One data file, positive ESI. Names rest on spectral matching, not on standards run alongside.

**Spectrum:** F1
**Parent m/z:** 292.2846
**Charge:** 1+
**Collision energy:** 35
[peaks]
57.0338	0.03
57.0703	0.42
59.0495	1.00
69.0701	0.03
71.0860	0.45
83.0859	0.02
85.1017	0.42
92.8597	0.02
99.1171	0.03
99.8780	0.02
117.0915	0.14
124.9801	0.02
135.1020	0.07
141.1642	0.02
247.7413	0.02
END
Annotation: Ion C16H38NO3+, likely [M+NH4]+ of C16H34O3; structure open. Elutes at 5.5 min.
Assigned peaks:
  135.1020 C6H15O3+
  117.0915 C6H13O2+
  85.1017 C6H13+
  71.0860 C5H11+
  59.0495 C3H7O+
  57.0703 C4H9+

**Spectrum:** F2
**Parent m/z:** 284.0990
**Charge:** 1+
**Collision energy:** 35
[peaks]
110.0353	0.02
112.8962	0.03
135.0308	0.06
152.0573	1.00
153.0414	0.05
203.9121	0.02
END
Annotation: Ion C10H14N5O5+, likely [M+H]+ of C10H13N5O5; structure open. Class: Purine nucleosides. Elutes at 5.5 min.
Assigned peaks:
  153.0414 C5H5N4O2+
  152.0573 C5H6N5O+
  135.0308 C5H3N4O+
Ranked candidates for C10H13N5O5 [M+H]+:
  Guanosine, Nc1nc2c(ncn2C2OC(CO)C(O)C2O)c(=O)[nH]1 (43%)
  something else (57%)

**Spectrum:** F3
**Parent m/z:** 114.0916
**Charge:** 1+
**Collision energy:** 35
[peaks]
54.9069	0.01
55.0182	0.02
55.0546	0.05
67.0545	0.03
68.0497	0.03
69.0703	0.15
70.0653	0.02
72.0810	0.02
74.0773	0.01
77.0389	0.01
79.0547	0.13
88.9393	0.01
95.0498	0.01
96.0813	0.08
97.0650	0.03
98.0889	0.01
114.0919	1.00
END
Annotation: Ion formula C6H12NO+; adduct and structure open. Elutes at 5.4 min.
Assigned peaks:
  114.0919 precursor
  97.0650 C6H9O+ loss of NH3
  96.0813 C6H10N+ loss of H2O
  79.0547 C6H7+ loss of H2O + NH3
  72.0810 C4H10N+ loss of C2H2O
  70.0653 C4H8N+ loss of C2H4O
  69.0703 C5H9+ loss of CH3NO
  68.0497 C4H6N+ loss of C2H6O
  67.0545 C5H7+ loss of CH5NO
  55.0546 C4H7+ loss of C2H5NO
  55.0182 C3H3O+ loss of C3H9N

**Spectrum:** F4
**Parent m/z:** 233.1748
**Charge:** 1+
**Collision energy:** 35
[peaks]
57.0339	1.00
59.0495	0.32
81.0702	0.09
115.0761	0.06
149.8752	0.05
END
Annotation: Ion formula C12H25O4+; adduct and structure open. Elutes at 5.4 min.
Assigned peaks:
  115.0761 C6H11O2+
  81.0702 C6H9+
  59.0495 C3H7O+
  57.0339 C3H5O+
Ranked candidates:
  C=CCOCC(C)OCC(C)OCC(C)O as [M+H]+ (5%)
  Tetrapropylene glycol, CC(O)COC(C)COC(C)COC(C)CO as [M+H-H2O]+ (5%)
  something else (90%)

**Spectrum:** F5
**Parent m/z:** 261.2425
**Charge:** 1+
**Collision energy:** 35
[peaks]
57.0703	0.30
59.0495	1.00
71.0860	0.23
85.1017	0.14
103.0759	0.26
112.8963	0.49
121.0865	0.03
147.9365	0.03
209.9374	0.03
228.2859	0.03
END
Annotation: Ion C15H33O3+, likely [M+H]+ of C15H32O3; structure open. Class: Organooxygen compounds. Elutes at 5.4 min.
Assigned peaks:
  103.0759 C5H11O2+
  85.1017 C6H13+
  71.0860 C5H11+
  59.0495 C3H7O+
  57.0703 C4H9+
Ranked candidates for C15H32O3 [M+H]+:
  1-[2-(2-methoxyethoxy)ethoxy]decane, CCCCCCCCCCOCCOCCOC (45%)
  something else (55%)

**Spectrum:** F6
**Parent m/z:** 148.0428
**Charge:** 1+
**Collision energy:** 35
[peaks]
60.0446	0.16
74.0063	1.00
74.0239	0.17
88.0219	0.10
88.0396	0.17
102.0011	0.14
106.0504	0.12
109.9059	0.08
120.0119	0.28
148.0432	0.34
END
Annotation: Ion formula C5H10NO2S+; adduct and structure open. Class: Carboxylic acids and derivatives. Elutes at 5.4 min.
Assigned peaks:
  148.0432 precursor
  120.0119 C3H6NO2S+ loss of C2H4
  102.0011 C3H4NOS+ loss of C2H6O
  88.0396 C3H6NO2+ loss of C2H4S
  88.0219 C3H6NS+ loss of C2H4O2
  74.0239 C2H4NO2+ loss of C3H6S
  74.0063 C2H4NS+ loss of C3H6O2
  60.0446 C2H6NO+ loss of C3H4OS

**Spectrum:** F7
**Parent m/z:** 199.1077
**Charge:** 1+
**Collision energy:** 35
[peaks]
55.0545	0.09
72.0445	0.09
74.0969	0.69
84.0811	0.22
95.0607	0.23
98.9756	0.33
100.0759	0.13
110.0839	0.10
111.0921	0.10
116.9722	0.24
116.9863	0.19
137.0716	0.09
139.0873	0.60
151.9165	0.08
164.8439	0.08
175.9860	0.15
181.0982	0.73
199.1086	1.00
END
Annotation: Ion formula C9H15N2O3+; adduct and structure open. Elutes at 5.5 min.
Assigned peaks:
  199.1086 precursor
  181.0982 C9H13N2O2+ loss of H2O
  139.0873 C7H11N2O+ loss of C2H4O2
  137.0716 C7H9N2O+ loss of C2H6O2
  111.0921 C6H11N2+ loss of C3H4O3
  100.0759 C5H10NO+ loss of C4H5NO2
  95.0607 C5H7N2+
  84.0811 C5H10N+
  74.0969 C4H12N+
  72.0445 C3H6NO+
  55.0545 C4H7+

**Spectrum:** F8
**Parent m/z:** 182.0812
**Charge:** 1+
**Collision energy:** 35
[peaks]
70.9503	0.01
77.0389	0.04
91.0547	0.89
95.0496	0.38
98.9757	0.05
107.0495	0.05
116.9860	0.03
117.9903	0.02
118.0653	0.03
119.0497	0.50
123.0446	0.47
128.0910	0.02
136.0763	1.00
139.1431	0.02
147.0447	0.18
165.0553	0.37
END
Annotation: Tyrosine, C9H11NO3, [M+H]+, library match (level 2). SMILES NC(Cc1ccc(O)cc1)C(=O)O Regioisomers cannot be ruled out by MS2. Compound class: Organic acids and derivatives / Carboxylic acids and derivatives. Elutes at 5.5 min.
Assigned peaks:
  165.0553 C9H9O3+ loss of NH3
  147.0447 C9H7O2+ loss of H2O + NH3
  136.0763 C8H10NO+ loss of CH2O2
  123.0446 C7H7O2+ loss of C2H5NO
  119.0497 C8H7O+ loss of CH5NO2
  118.0653 C8H8N+ loss of CH2O2 + H2O
  107.0495 C7H7O+ loss of C2H5NO2
  95.0496 C6H7O+ loss of C3H5NO2
  91.0547 C7H7+ loss of C2H5NO3

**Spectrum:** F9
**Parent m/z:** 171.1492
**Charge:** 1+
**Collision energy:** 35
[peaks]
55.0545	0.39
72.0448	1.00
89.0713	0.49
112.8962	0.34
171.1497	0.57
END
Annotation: Ion C9H19N2O+, likely [M+H]+ of C9H18N2O; structure open. Elutes at 5.4 min.
Assigned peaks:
  171.1497 precursor
  89.0713 C3H9N2O+ loss of C6H10
  72.0448 C3H6NO+ loss of C6H13N
  55.0545 C4H7+
Ranked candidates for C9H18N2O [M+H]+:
  3-Cyclohexyl-1,1-dimethylurea, CN(C)C(=O)NC1CCCCC1 (20%)
  something else (80%)

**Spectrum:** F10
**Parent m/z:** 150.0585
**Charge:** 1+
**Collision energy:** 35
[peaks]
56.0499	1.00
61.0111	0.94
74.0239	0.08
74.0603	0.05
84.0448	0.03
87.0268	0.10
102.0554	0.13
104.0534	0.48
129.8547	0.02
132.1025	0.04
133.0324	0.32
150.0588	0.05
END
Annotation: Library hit: Methionine; C5H11NO2S; [M+H]+; CSCCC(N)C(=O)O. Class: Carboxylic acids and derivatives. Elutes at 5.4 min.
Assigned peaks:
  150.0588 precursor
  133.0324 C5H9O2S+ loss of NH3
  104.0534 C4H10NS+ loss of CH2O2
  102.0554 C4H8NO2+ loss of CH4S
  87.0268 C4H7S+ loss of CH5NO2
  84.0448 C4H6NO+ loss of CH6OS
  74.0603 C3H8NO+ loss of C2H4OS
  74.0239 C2H4NO2+ loss of C3H8S
  61.0111 C2H5S+ loss of C3H7NO2
  56.0499 C3H6N+ loss of C2H6O2S

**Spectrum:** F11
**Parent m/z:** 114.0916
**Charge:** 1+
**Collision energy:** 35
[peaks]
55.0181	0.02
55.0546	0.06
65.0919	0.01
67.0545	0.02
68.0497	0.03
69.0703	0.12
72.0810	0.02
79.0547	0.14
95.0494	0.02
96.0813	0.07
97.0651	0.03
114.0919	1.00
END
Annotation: Ion formula C6H12NO+; adduct and structure open. Elutes at 5.4 min.
Assigned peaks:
  114.0919 precursor
  97.0651 C6H9O+ loss of NH3
  96.0813 C6H10N+ loss of H2O
  79.0547 C6H7+ loss of H2O + NH3
  72.0810 C4H10N+ loss of C2H2O
  69.0703 C5H9+ loss of CH3NO
  68.0497 C4H6N+ loss of C2H6O
  67.0545 C5H7+ loss of CH5NO
  55.0546 C4H7+ loss of C2H5NO
  55.0181 C3H3O+ loss of C3H9N

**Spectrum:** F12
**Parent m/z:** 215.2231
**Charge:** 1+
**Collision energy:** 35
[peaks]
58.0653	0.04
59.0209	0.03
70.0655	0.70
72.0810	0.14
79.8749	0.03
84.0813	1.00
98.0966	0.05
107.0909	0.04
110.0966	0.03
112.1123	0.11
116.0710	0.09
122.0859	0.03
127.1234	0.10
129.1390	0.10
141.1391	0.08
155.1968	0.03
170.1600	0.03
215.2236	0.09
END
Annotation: Ion C11H27N4+, likely [M+H]+ of C11H26N4; structure open. Class: Organonitrogen compounds. Elutes at 5.5 min.
Assigned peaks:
  215.2236 precursor
  141.1391 C8H17N2+ loss of C3H10N2
  129.1390 C7H17N2+ loss of C4H10N2
  127.1234 C7H15N2+ loss of C4H12N2
  112.1123 C7H14N+
  98.0966 C6H12N+
  84.0813 C5H10N+
  72.0810 C4H10N+
  70.0655 C4H8N+
Ranked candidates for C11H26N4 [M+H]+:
  1,4,8,12-tetrazacyclopentadecane, C1CNCCCNCCNCCCNC1 (17%)
  1,4,7,11-tetrazacyclopentadecane, C1CCNCCNCCNCCCNC1 (13%)
  C=NCCCNCCCCNCCCN (13%)
  CN1CCCNCCNCCCNCC1 (3%)
  something else (54%)

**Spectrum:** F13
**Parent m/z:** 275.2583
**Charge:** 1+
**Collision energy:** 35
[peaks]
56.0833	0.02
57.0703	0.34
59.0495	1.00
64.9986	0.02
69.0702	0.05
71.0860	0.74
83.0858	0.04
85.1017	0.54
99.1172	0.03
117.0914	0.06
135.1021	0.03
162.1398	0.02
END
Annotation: Ion C16H35O3+, likely [M+H]+ of C16H34O3; structure open. Elutes at 5.4 min.
Assigned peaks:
  117.0914 C6H13O2+
  85.1017 C6H13+
  71.0860 C5H11+
  69.0702 C5H9+
  59.0495 C3H7O+
  57.0703 C4H9+
Ranked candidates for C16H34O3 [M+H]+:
  1-(1-decoxypropan-2-yloxy)propan-2-ol, CCCCCCCCCCOCC(C)OCC(C)O (11%)
  CC(C)CCCC(C)CCOCC(C)OCC(C)O (in silico) (8%)
  something else (81%)

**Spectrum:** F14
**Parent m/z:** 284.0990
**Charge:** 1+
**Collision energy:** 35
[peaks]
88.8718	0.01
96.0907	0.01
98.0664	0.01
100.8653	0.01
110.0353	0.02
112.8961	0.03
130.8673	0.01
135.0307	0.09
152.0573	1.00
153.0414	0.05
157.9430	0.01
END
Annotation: Ion C10H14N5O5+, likely [M+H]+ of C10H13N5O5; structure open. Class: Purine nucleosides. Elutes at 5.4 min.
Assigned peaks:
  153.0414 C5H5N4O2+
  152.0573 C5H6N5O+
  135.0307 C5H3N4O+
Ranked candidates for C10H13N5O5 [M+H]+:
  Guanosine, Nc1nc2c(ncn2C2OC(CO)C(O)C2O)c(=O)[nH]1 (43%)
  something else (57%)

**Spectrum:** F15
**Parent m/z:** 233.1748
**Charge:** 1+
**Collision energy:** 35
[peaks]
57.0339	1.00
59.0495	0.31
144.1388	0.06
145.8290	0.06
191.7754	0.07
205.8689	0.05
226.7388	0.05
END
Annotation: Ion formula C12H25O4+; adduct and structure open. Elutes at 5.4 min.
Assigned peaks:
  59.0495 C3H7O+
  57.0339 C3H5O+
Ranked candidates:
  CC=COC(C)COCC(C)OCC(C)O as [M+H]+ (in silico) (5%)
  Tetrapropylene glycol, CC(O)COC(C)COC(C)COC(C)CO as [M+H-H2O]+ (5%)
  3-[3-(3-prop-2-enoxypropoxy)propoxy]propan-1-ol, C=CCOCCCOCCCOCCCO as [M+H]+ (3%)
  something else (87%)

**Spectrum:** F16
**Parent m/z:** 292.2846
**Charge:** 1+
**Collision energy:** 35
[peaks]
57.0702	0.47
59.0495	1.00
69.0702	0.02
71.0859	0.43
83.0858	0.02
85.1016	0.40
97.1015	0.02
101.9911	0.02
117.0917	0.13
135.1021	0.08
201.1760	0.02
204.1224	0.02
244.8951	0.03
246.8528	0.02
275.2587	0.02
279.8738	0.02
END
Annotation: Ion C16H38NO3+, likely [M+NH4]+ of C16H34O3; structure open. Elutes at 5.4 min.
Assigned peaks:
  135.1021 C6H15O3+
  117.0917 C6H13O2+
  85.1016 C6H13+
  71.0859 C5H11+
  59.0495 C3H7O+
  57.0702 C4H9+

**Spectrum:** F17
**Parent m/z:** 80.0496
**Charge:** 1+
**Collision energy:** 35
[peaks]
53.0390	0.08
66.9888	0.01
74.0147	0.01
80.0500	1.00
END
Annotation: Ion formula C5H6N+; adduct and structure open. Elutes at 5.4 min.
Assigned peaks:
  80.0500 precursor
  53.0390 C4H5+ loss of HCN

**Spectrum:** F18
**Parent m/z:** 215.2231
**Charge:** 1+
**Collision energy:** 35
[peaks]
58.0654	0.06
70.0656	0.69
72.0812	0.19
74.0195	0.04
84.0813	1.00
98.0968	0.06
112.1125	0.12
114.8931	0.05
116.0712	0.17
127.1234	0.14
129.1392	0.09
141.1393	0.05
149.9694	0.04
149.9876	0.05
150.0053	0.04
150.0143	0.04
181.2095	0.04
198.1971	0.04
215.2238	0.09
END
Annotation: Ion C11H27N4+, likely [M+H]+ of C11H26N4; structure open. Class: Organonitrogen compounds. Elutes at 5.4 min.
Assigned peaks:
  215.2238 precursor
  141.1393 C8H17N2+ loss of C3H10N2
  129.1392 C7H17N2+ loss of C4H10N2
  127.1234 C7H15N2+ loss of C4H12N2
  112.1125 C7H14N+
  98.0968 C6H12N+
  84.0813 C5H10N+
  72.0812 C4H10N+
  70.0656 C4H8N+
  58.0654 C3H8N+

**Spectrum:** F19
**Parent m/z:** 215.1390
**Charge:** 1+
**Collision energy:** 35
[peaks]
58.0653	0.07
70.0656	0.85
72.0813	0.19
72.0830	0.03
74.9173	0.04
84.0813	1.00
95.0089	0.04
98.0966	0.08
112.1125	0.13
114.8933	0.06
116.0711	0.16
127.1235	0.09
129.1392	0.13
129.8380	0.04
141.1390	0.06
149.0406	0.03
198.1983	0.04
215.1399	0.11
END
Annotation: Ion C10H19N2O3+, likely [M+H]+ of C10H18N2O3; structure open. Elutes at 5.4 min.
Assigned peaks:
  215.1399 precursor
  141.1390 C8H17N2+ loss of C2H2O3
  129.1392 C7H17N2+ loss of C3H2O3
  127.1235 C7H15N2+ loss of C3H4O3
  116.0711 C5H10NO2+ loss of C5H9NO
  112.1125 C7H14N+
  98.0966 C6H12N+
  84.0813 C5H10N+
  72.0813 C4H10N+
  70.0656 C4H8N+
  58.0653 C3H8N+

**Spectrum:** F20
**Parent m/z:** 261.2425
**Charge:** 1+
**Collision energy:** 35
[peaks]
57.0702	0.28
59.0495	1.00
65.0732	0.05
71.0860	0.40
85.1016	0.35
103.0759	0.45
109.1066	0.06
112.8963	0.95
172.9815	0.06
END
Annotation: Ion C15H33O3+, likely [M+H]+ of C15H32O3; structure open. Class: Organooxygen compounds. Elutes at 5.4 min.
Assigned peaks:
  103.0759 C5H11O2+
  85.1016 C6H13+
  71.0860 C5H11+
  59.0495 C3H7O+
  57.0702 C4H9+
Ranked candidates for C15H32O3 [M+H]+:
  1-[2-(2-methoxyethoxy)ethoxy]decane, CCCCCCCCCCOCCOCCOC (45%)
  something else (55%)

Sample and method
Organism: Vibrio cholerae
Mass spectrometer: Thermo Fusion Orbitrap
Study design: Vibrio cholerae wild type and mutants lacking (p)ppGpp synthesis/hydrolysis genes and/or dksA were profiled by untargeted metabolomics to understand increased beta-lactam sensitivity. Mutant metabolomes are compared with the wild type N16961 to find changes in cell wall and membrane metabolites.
Run details: strain: N16961 background; method: hilic pos; material: bacterial cells; factor: mutanat; sample source: Bacterial origin
Project: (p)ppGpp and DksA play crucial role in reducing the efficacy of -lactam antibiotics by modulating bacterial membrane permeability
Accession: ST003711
